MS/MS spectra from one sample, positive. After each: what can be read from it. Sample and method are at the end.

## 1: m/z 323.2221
(81.0702,5) = C6H9+
(93.0701,5) = C7H9+
(105.0701,5) = C8H9+
(119.0857,5) = C9H11+
(139.1119,9) = C9H15O+
(151.0756,5) = C9H11O2+
(157.1014,5) = C12H13+
(185.0964,4)
(189.0911,5)
(195.1013,5) = C11H15O3+
(197.0811,44) = C10H13O4+
(203.1069,6)
(211.0965,4) = C11H15O4+
(217.0866,5)
(217.1224,5)
(231.1023,7)
(231.1378,5)
(241.1226,4)
(245.1177,7)
(245.1541,4) = C16H21O2+ (C3H10O2 lost)
(259.1332,5)
(263.1272,5)
(273.1479,5)
(277.1428,4)
(287.1638,6)
(305.1377,6)
(305.1739,7)
(323.2219,100) = C19H31O4+ (precursor)
Composition C19H31O4+; not identified further. Elutes at 402 s.
Candidates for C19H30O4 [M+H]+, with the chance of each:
- 0.32 decylubiquinone, CCCCCCCCCCC1=C(C)C(=O)C(OC)=C(OC)C1=O
- 0.09 CC12CCC(O)CC1=CC(O)C1C2CCC2(C)C(O)C(O)CC12
- 0.59 other

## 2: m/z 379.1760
(95.0856,34) = C7H11+
(105.0698,39) = C8H9+
(107.0856,37) = C8H11+
(109.0649,38) = C7H9O+
(131.0857,32) = C10H11+
(133.1013,34) = C10H13+
(145.1012,40) = C11H13+
(157.1012,44) = C12H13+
(161.0963,34) = C11H13O+
(173.0962,37) = C12H13O+
(199.1120,36) = C14H15O+
(213.0921,32) = C14H13O2+
(213.1274,40) = C15H17O+
(227.1434,33) = C16H19O+
(231.1016,36) = C14H15O3+
(255.1384,43) = C17H19O2+
(259.1328,34) = C16H19O3+
(269.1540,35) = C18H21O2+
(273.1122,43) = C16H17O4+
(283.1327,33) = C18H19O3+ (C2H8O4 lost)
(287.1275,33) = C17H19O4+ (C3H8O3 lost)
(301.1433,55) = C18H21O4+ (C2H6O3 lost)
(315.1591,54) = C19H23O4+ (CH2O2 + H2O lost)
(319.1548,34) = C18H23O5+ (C2H4O2 lost)
(333.1702,43) = C19H25O5+ (CH2O2 lost)
(343.1536,42) = C20H23O5+ (2 H2O lost)
(361.1647,60) = C20H25O6+ (H2O lost)
(379.1750,100) = C20H27O7+ (precursor)
Ion C20H27O7+, likely [M+H]+ of C20H26O7; structure open. Elutes at 403 s.

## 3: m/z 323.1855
(81.0701,17) = C6H9+
(93.0701,16) = C7H9+
(95.0855,18) = C7H11+
(119.0858,16) = C9H11+
(133.1012,17) = C10H13+
(139.1117,21) = C9H15O+
(151.0753,16) = C9H11O2+
(157.1013,18) = C12H13+
(159.1168,19) = C12H15+
(161.0963,16) = C11H13O+
(171.1170,15) = C13H15+
(175.1120,17) = C12H15O+
(185.0966,15)
(189.0911,19) = C12H13O2+
(197.0809,100) = C10H13O4+
(203.1068,20) = C13H15O2+
(217.1224,20) = C14H17O2+
(231.1017,20)
(245.1174,22) = C15H17O3+ (C3H10O2 lost)
(245.1537,16) = C16H21O2+ (C2H6O3 lost)
(259.1330,22) = C16H19O3+ (C2H8O2 lost)
(259.1683,15)
(263.1288,16) = C15H19O4+ (C3H8O lost)
(287.1643,22) = C18H23O3+ (2 H2O lost)
(305.1378,22)
(305.1745,27) = C18H25O4+ (H2O lost)
(305.2113,15)
(323.1842,38) = C18H27O5+ (precursor)
Composition C18H27O5+; not identified further. Elutes at 403 s.

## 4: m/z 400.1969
(81.0701,30) = C6H9+
(93.0700,36) = C7H9+
(95.0858,39) = C7H11+
(107.0857,36) = C8H11+
(109.0651,37) = C7H9O+
(109.1014,30) = C8H13+
(119.0857,32) = C9H11+
(201.1275,31) = C14H17O+
(217.1225,35) = C14H17O2+
(227.1082,36)
(231.1017,31)
(245.1174,35)
(259.1331,60) = C16H19O3+
(273.1143,39)
(287.1277,62) = C17H19O4+
(291.1229,39) = C16H19O5+
(301.1429,39) = C18H21O4+ (CH9NO4 lost)
(305.1383,68) = C17H21O5+ (C2H9NO3 lost)
(319.1539,66) = C18H23O5+ (CH7NO3 lost)
(323.1495,40) = C17H23O6+ (C2H7NO2 lost)
(333.1331,69) = C18H21O6+ (CH9NO2 lost)
(337.1642,47) = C18H25O6+ (CH5NO2 lost)
(347.1487,46) = C19H23O6+ (2 H2O + NH3 lost)
(347.1856,43)
(351.1437,92) = C18H23O7+ (CH7NO lost)
(365.1593,100) = C19H25O7+ (H2O + NH3 lost)
(365.1972,36)
(383.1702,52) = C19H27O8+ (NH3 lost)
Ion C19H30NO8+, likely [M+NH4]+ of C19H26O8; structure open. Elutes at 404 s.

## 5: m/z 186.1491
(79.0545,4) = C6H7+
(81.0701,100) = C6H9+
(83.0857,6) = C6H11+
(85.0650,32) = C5H9O+
(85.1013,10) = C6H13+
(91.0544,13) = C7H7+ (C3H13NO2 lost)
(93.0702,4) = C7H9+ (C3H11NO2 lost)
(95.0857,7) = C7H11+ (C3H9NO2 lost)
(107.0857,7) = C8H11+ (C2H9NO2 lost)
(109.1013,17) = C8H13+ (C2H7NO2 lost)
(123.1170,40) = C9H15+ (CH5NO2 lost)
(126.0553,4)
(133.1013,32) = C10H13+ (2 H2O + NH3 lost)
(138.0810,45)
(151.1119,21) = C10H15O+ (H2O + NH3 lost)
(166.1124,13)
(169.1226,13) = C10H17O2+ (NH3 lost)
(186.1496,10) = C10H20NO2+ (precursor)
Composition C10H20NO2+; not identified further. Elutes at 405 s.

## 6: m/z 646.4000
(81.0701,8) = C6H9+
(87.0443,13) = C4H7O2+
(89.0599,67) = C4H9O2+
(99.0442,100) = C5H7O2+
(99.0805,17) = C6H11O+
(117.0548,9) = C5H9O3+
(133.0861,47) = C6H13O3+
(143.1068,4) = C8H15O2+
(177.1123,11) = C8H17O4+
(303.1803,7) = C15H27O6+
(629.3734,6) = C29H57O14+ (NH3 lost)
Ion C29H60NO14+, likely [M+NH4]+ of C29H56O14; structure open. Elutes at 405 s.
Candidates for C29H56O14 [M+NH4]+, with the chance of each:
- 0.21 C#CCOCCOCCOCCOCCOCCOCCOCCOCCOCCOCCOCCOCCOCCO
- 0.79 other

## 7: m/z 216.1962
(79.0544,5) = C6H7+
(81.0701,30) = C6H9+
(83.0857,48) = C6H11+
(85.0649,5) = C5H9O+
(93.0699,15) = C7H9+
(95.0856,20) = C7H11+
(97.0648,18) = C6H9O+
(97.1012,39) = C7H13+
(100.0757,6) = C5H10NO+
(107.0856,32) = C8H11+
(109.1012,10) = C8H13+
(111.0805,17) = C7H11O+
(114.0914,7) = C6H12NO+
(115.0754,4) = C6H11O2+
(121.1012,26) = C9H13+ (C3H13NO2 lost)
(123.1168,8) = C9H15+ (C3H11NO2 lost)
(125.0961,16)
(135.1169,11) = C10H15+ (C2H11NO2 lost)
(139.1118,8) = C9H15O+ (C3H11NO lost)
(139.1482,4) = C10H19+ (C2H7NO2 lost)
(163.1482,100) = C12H19+ (2 H2O + NH3 lost)
(181.1588,49) = C12H21O+ (H2O + NH3 lost)
(198.1853,23) = C12H24NO+ (H2O lost)
(216.1960,9) = C12H26NO2+ (precursor)
Composition C12H26NO2+; not identified further. Elutes at 406 s.

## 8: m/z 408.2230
(83.0493,4) = C5H7O+
(101.0598,12) = C5H9O2+
(111.0441,27) = C6H7O2+
(129.0547,13) = C6H9O3+
(169.0864,7) = C9H13O3+
(187.0967,100) = C9H15O4+
(245.1384,19) = C12H21O5+
(373.1875,27)
Ion C18H34NO9+, likely [M+NH4]+ of C18H30O9; structure open. Elutes at 408 s.
Candidates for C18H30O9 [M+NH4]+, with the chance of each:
- 0.19 CC(COC(=O)CCCCC(=O)O)OCC(C)OC(=O)CCCCC(=O)O
- 0.08 CC(COCC(C)OC(=O)CCCCC(=O)O)OC(=O)CCCCC(=O)O (in silico)
- 0.73 other

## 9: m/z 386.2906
(81.0701,8) = C6H9+
(83.0857,3) = C6H11+
(85.0286,51) = C4H5O2+
(93.0700,3) = C7H9+
(95.0856,20) = C7H11+
(97.0649,3) = C6H9O+
(99.0442,5) = C5H7O2+
(103.0392,3) = C4H7O3+
(107.0856,3) = C8H11+
(109.1013,14) = C8H13+
(119.0857,3) = C9H11+
(123.0806,3) = C8H11O+
(123.1170,4) = C9H15+
(133.1013,4) = C10H13+
(144.1021,4) = C7H14NO2+
(147.1170,3) = C11H15+
(163.1481,4) = C12H19+
(165.1640,16) = C12H21+
(189.1640,10) = C14H21+
(207.1747,22) = C14H23O+
(291.1231,4)
(309.2047,3)
(319.1180,3)
(337.1287,4)
(351.1443,4)
(351.1818,3)
(369.1523,3)
(386.2913,100) = C21H40NO5+ (precursor)
acylcarnitine; CAR 14:1;O; C21H39NO5; [M+H]+. Elutes at 409 s.

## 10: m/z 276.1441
(87.0442,27) = C4H7O2+
(155.0704,100) = C8H11O3+
(173.0811,22) = C8H13O4+
(241.1073,10) = C12H17O5+ (H2O + NH3 lost)
(259.1177,46) = C12H19O6+ (NH3 lost)
(276.1440,13) = C12H22NO6+ (precursor)
Composition C12H22NO6+; not identified further. Elutes at 410 s.

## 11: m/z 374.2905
(85.0286,100) = C4H5O2+
(135.1169,17) = C10H15+
(144.1021,6) = C7H14NO2+
(153.1275,16) = C10H17O+
(195.1744,5) = C13H23O+
(199.1328,6) = C11H19O3+
(217.1438,41) = C11H21O4+
(255.1593,4)
(283.1538,4)
(297.2058,10) = C17H29O4+ (C3H11NO lost)
(301.1645,12)
(374.2918,32) = C20H40NO5+ (precursor)
Fragments are those of a acylcarnitine. Mass fits CAR 13:0;O, C20H39NO5, as [M+H]+. Elutes at 411 s.

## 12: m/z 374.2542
(85.0286,100) = C4H5O2+
(99.0441,8) = C5H7O2+
(135.1168,21) = C10H15+
(144.1021,6) = C7H14NO2+
(153.1275,21) = C10H17O+
(199.1328,7) = C11H19O3+
(217.1437,50) = C11H21O4+
(255.1591,6) = C14H23O4+
(283.1536,6)
(297.2055,6) = C17H29O4+ (C2H7NO2 lost)
(301.1644,16) = C15H25O6+ (C4H11N lost)
(374.2529,73) = C19H36NO6+ (precursor)
[M+H]+ of CAR 12:1;O2, C19H35NO6 (rule-based lipid annotation). Only the carbons, unsaturation and extra oxygens of the chain are known. Elutes at 412 s.

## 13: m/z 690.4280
(81.0702,9) = C6H9+
(86.0966,4)
(87.0443,17) = C4H7O2+
(89.0599,92) = C4H9O2+
(97.1014,5) = C7H13+
(99.0442,100) = C5H7O2+
(99.0806,15) = C6H11O+
(117.0547,5) = C5H9O3+
(125.0963,4) = C8H13O+
(131.0704,4) = C6H11O3+
(133.0861,67) = C6H13O3+
(143.1069,8) = C8H15O2+
(177.1125,16) = C8H17O4+
(215.1268,54)
(259.1543,11) = C13H23O5+
(303.1814,9) = C15H27O6+
(347.2059,5) = C17H31O7+
(391.2339,5)
(435.2591,5)
(447.3453,4)
Ion C31H64NO15+, likely [M+NH4]+ of C31H60O15; structure open. Elutes at 413 s.
Candidates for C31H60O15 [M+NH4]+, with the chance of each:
- 0.19 C#CCOCCOCCOCCOCCOCCOCCOCCOCCOCCOCCOCCOCCOCCOCCO
- 0.06 C=CC(=O)OCCOCCOCCOCCOCCOCCOCCOCCOCCOCCOCCOCCOCCOCC
- 0.75 other

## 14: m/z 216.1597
(86.0965,82) = C5H12N+
(128.1069,76) = C7H14NO+ (C4H8O2 lost)
(170.1175,100) = C9H16NO2+ (C2H6O lost)
(174.1488,12) = C9H20NO2+ (C2H2O lost)
Ethyl 3-(N-butylacetamido)propionate, CCCCN(CCC(=O)OCC)C(C)=O; C11H21NO3, [M+H]+. No standard was run. Elutes at 415 s.
Candidates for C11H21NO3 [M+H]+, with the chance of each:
- 0.96 Ethyl 3-(N-butylacetamido)propionate, CCCCN(CCC(=O)OCC)C(C)=O
- 0.04 other

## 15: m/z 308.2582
(84.0810,6) = C5H10N+
(86.0602,7) = C4H8NO+
(87.0442,16) = C4H7O2+
(98.0601,16) = C5H8NO+
(102.0551,10) = C4H8NO2+
(104.0707,68) = C4H10NO2+
(116.0707,44) = C5H10NO2+
(152.1071,6) = C9H14NO+
(166.1592,6) = C11H20N+
(170.1177,47) = C9H16NO2+
(172.1334,45) = C9H18NO2+
(184.1335,23) = C10H18NO2+
(238.1804,37) = C14H24NO2+ (C5H10 lost)
(240.1960,93) = C14H26NO2+ (C5H8 lost)
(308.2583,100) = C19H34NO2+ (precursor)
Composition C19H34NO2+; not identified further. Elutes at 418 s.

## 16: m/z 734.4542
(81.0701,8) = C6H9+
(87.0442,14) = C4H7O2+
(89.0599,73) = C4H9O2+
(99.0441,100) = C5H7O2+
(99.0806,12) = C6H11O+
(117.0547,4) = C5H9O3+
(133.0861,53) = C6H13O3+
(143.0704,5) = C7H11O3+
(143.1068,5) = C8H15O2+
(177.1123,14) = C8H17O4+
(187.1330,5) = C10H19O3+
(215.1277,19) = C11H19O4+
Ion C33H68NO16+, likely [M+NH4]+ of C33H64O16; structure open. Elutes at 418 s.

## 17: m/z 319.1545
(81.0701,23) = C6H9+
(93.0700,20) = C7H9+
(95.0856,26) = C7H11+
(105.0700,14) = C8H9+
(107.0856,20) = C8H11+
(109.0652,14) = C7H9O+
(109.1012,18) = C8H13+
(119.0857,14) = C9H11+
(121.1012,15) = C9H13+
(131.0856,18) = C10H11+
(135.0805,18) = C9H11O+
(145.1013,17) = C11H13+
(147.0807,14) = C10H11O+
(157.1012,17) = C12H13+
(171.1169,24) = C13H15+
(173.0960,16) = C12H13O+
(185.1327,16) = C14H17+
(199.1118,36) = C14H15O+
(213.1278,37) = C15H17O+
(227.1432,19) = C16H19O+ (C2H4O4 lost)
(241.1227,55) = C16H17O2+ (C2H6O3 lost)
(255.1382,63) = C17H19O2+ (CH2O2 + H2O lost)
(259.1342,35)
(273.1495,28) = C17H21O3+ (CH2O2 lost)
(283.1339,23) = C18H19O3+ (2 H2O lost)
(301.1443,100) = C18H21O4+ (H2O lost)
(301.1805,21)
(319.1546,75) = C18H23O5+ (precursor)
Composition C18H23O5+; not identified further. Elutes at 419 s.

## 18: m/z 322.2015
(81.0701,2) = C6H9+
(87.0443,2) = C4H7O2+
(93.0700,2) = C7H9+
(95.0856,2) = C7H11+
(105.0700,2) = C8H9+
(111.0807,2) = C7H11O+
(113.0599,3) = C6H9O2+
(115.0754,4) = C6H11O2+
(121.0649,15) = C8H9O+
(124.0759,9) = C7H10NO+
(126.0223,4)
(133.1015,2) = C10H13+
(138.0914,4) = C8H12NO+
(154.1227,2) = C9H16NO+
(168.1022,2) = C9H14NO2+
(192.1382,3) = C12H18NO+
(220.1335,6) = C13H18NO2+
(222.1492,2) = C13H20NO2+
(238.1440,3) = C13H20NO3+ (C5H8O lost)
(244.0983,2)
(286.1803,5) = C18H24NO2+ (2 H2O lost)
(290.1042,2)
(290.1397,2)
(304.1589,3)
(304.1907,28) = C18H26NO3+ (H2O lost)
(305.1382,3)
(305.1748,2) = C18H25O4+ (NH3 lost)
(322.2016,100) = C18H28NO4+ (precursor)
Composition C18H28NO4+; not identified further. Elutes at 422 s.

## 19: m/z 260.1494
(137.0599,100) = C8H9O2+
(151.0755,8) = C9H11O2+
(179.0704,95) = C10H11O3+ (C2H11NO2 lost)
(197.0809,4) = C10H13O4+ (C2H9NO lost)
(211.0967,40) = C11H15O4+ (CH7NO lost)
Ion C12H22NO5+, likely [M+NH4]+ of C12H18O5; structure open. Elutes at 424 s.

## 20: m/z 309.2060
(81.0701,1) = C6H9+
(93.0699,1) = C7H9+
(95.0493,1) = C6H7O+
(95.0856,1) = C7H11+
(99.0807,2) = C6H11O+
(105.0701,1) = C8H9+
(107.0856,1) = C8H11+
(109.0652,1) = C7H9O+
(119.0855,1) = C9H11+
(133.1013,3) = C10H13+
(143.0858,2) = C11H11+
(145.1015,1) = C11H13+
(147.0808,1) = C10H11O+
(151.0757,1) = C9H11O2+
(151.1120,1) = C10H15O+
(157.1014,1) = C12H13+
(159.1168,1) = C12H15+
(161.0963,15) = C11H13O+
(171.1169,1)
(175.1122,1) = C12H15O+
(179.1069,17) = C11H15O2+
(189.0912,1)
(203.1066,1)
(231.1023,1)
(277.1797,5) = C17H25O3+ (CH4O lost)
(291.1594,1)
(291.1954,2) = C18H27O3+ (H2O lost)
(309.2059,100) = C18H29O4+ (precursor)
Ion formula probably C18H29O4+. Elutes at 425 s.

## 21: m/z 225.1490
(81.0701,10) = C6H9+
(85.0650,9) = C5H9O+
(93.0699,8) = C7H9+
(95.0856,12) = C7H11+
(99.0442,11) = C5H7O2+
(105.0700,10) = C8H9+
(107.0856,16) = C8H11+
(109.0650,7) = C7H9O+
(109.1013,100) = C8H13+
(113.0598,7) = C6H9O2+
(119.0856,14) = C9H11+
(121.1012,22) = C9H13+
(123.0805,9) = C8H11O+
(131.0856,8) = C10H11+ (C3H10O3 lost)
(137.0963,7) = C9H13O+ (C4H8O2 lost)
(139.1118,6) = C9H15O+ (C4H6O2 lost)
(147.0805,13) = C10H11O+ (C3H10O2 lost)
(147.1169,25) = C11H15+ (C2H6O3 lost)
(149.0962,28) = C10H13O+ (C3H8O2 lost)
(151.0755,6) = C9H11O2+ (C4H10O lost)
(161.1327,10) = C12H17+ (CH2O2 + H2O lost)
(165.0912,19) = C10H13O2+ (C3H8O lost)
(165.1277,15) = C11H17O+ (C2H4O2 lost)
(167.1068,5) = C10H15O2+ (C3H6O lost)
(171.1169,6) = C13H15+ (3 H2O lost)
(189.1275,17) = C13H17O+ (2 H2O lost)
(207.1381,24) = C13H19O2+ (H2O lost)
(225.1485,32) = C13H21O3+ (precursor)
Ion C13H21O3+, likely [M+H]+ of C13H20O3; structure open. Elutes at 425 s.

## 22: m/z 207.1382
(81.0701,11) = C6H9+
(85.0286,31) = C4H5O2+
(91.0543,13) = C7H7+
(93.0700,19) = C7H9+
(95.0857,11) = C7H11+
(105.0700,25) = C8H9+
(107.0856,29) = C8H11+
(109.0649,20) = C7H9O+ (C6H10O lost)
(109.1013,44) = C8H13+ (C5H6O2 lost)
(119.0856,35) = C9H11+ (C4H8O2 lost)
(121.1012,21) = C9H13+ (C4H6O2 lost)
(123.0805,26) = C8H11O+ (C5H8O lost)
(123.1168,20) = C9H15+ (C4H4O2 lost)
(133.1012,24) = C10H13+ (C3H6O2 lost)
(145.1012,11) = C11H13+ (C2H6O2 lost)
(147.0805,33) = C10H11O+ (C3H8O lost)
(147.1170,52) = C11H15+ (C2H4O2 lost)
(149.0235,21)
(149.0962,32) = C10H13O+ (C3H6O lost)
(151.0755,52) = C9H11O2+ (C4H8 lost)
(161.0962,16) = C11H13O+ (C2H6O lost)
(161.1327,33) = C12H17+ (CH2O2 lost)
(165.1276,49) = C11H17O+ (C2H2O lost)
(171.1171,14) = C13H15+ (2 H2O lost)
(179.1433,16) = C12H19O+ (CO lost)
(189.0913,10)
(189.1275,64) = C13H17O+ (H2O lost)
(207.1378,100) = C13H19O2+ (precursor)
Composition C13H19O2+; not identified further. Elutes at 431 s.

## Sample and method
Source given for the study: environmental samples
Mass spectrometer: Q Exactive
Preparation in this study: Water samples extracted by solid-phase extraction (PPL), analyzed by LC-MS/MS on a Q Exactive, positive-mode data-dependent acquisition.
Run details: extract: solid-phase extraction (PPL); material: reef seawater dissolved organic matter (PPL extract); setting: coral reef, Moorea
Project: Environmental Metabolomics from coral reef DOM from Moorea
